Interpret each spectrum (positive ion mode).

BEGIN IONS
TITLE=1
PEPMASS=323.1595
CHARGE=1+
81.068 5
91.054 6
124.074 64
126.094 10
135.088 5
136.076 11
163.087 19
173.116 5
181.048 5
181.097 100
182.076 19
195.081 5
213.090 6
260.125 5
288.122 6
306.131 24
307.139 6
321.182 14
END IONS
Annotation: C16H23N2O5+; most likely C16H22N2O5 as [M+H]+. No structure assigned. RT = 2.5 min

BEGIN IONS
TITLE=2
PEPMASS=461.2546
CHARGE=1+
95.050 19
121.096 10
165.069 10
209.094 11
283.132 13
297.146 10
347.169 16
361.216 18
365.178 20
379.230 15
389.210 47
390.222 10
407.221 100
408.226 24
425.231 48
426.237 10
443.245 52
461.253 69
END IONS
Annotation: C26H37O7+; most likely C26H36O7 as [M+H]+. No structure assigned. RT = 3.2 min

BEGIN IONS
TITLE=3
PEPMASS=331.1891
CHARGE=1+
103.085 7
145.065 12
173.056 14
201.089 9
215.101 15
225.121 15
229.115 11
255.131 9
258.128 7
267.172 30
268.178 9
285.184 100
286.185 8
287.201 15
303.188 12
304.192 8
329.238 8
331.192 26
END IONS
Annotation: Composition C20H27O4+; not identified further. Likely class: Prenol lipids. RT = 4.3 min.
Candidates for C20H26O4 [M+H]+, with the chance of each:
  Carnosol, CC(C)c1cc2c(c(O)c1O)C13CCCC(C)(C)C1CC2OC3=O 0.26
  CC(C)c1cc(O)c2c(c1O)C1CC3C(C)(C)CCCC23C(=O)O1 0.07
  none of these 0.67

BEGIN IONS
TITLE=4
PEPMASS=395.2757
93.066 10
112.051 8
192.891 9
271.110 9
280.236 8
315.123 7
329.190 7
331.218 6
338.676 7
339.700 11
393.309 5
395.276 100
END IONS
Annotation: No annotation. RT = 4.6 min

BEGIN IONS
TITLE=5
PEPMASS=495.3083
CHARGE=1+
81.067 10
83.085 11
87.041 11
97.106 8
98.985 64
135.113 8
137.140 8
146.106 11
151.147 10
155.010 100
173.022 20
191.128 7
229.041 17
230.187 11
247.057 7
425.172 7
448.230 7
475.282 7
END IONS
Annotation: Composition C24H48O8P+; not identified further. RT = 5.3 min

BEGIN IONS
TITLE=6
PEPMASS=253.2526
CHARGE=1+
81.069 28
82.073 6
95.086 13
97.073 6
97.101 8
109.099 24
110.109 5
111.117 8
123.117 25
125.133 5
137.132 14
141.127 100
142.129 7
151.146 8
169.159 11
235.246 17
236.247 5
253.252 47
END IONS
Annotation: Composition C17H33O+; not identified further. RT = 5.7 min

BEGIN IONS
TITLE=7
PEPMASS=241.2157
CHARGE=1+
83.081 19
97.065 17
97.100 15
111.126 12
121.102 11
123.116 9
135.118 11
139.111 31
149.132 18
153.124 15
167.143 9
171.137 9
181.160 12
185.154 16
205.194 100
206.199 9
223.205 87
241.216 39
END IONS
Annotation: Composition C15H29O2+; not identified further. Likely class: Lactones. RT = 6.1 min

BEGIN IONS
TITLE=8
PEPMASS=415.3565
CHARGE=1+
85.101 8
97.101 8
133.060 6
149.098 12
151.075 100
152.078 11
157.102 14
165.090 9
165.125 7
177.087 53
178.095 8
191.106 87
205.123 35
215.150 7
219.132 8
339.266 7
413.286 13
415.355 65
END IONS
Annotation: Composition C28H47O2+; not identified further. RT = 8.4 min.
Candidates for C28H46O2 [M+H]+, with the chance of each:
  CC(C)=CCCC(C)CCCC(C)CCCC1(C)CCc2cc(O)c(C)c(C)c2O1 0.18
  CC(=CCCC(C)CCCC1(C)CCc2cc(O)c(C)c(C)c2O1)CCCC(C)C 0.12
  CC(=CCCC(C)CCCC1(C)CCc2c(C)c(O)cc(C)c2O1)CCCC(C)C 0.09
  CC(C)=CCCC(C)CCCC(C)CCCC1(C)CCc2c(C)c(O)cc(C)c2O1 0.08
  CC(=CCCC1(C)CCc2cc(O)c(C)c(C)c2O1)CCCC(C)CCCC(C)C 0.06
  none of these 0.47

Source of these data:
Sample origin: Homo sapiens
Mass spectrometer: maXis
Material: feces
Extract: methanol-water (1:1)
Method: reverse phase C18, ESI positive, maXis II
Clinical group: healthy
Title: twin study
Tags: fecal, NAFLD, twins
Accession: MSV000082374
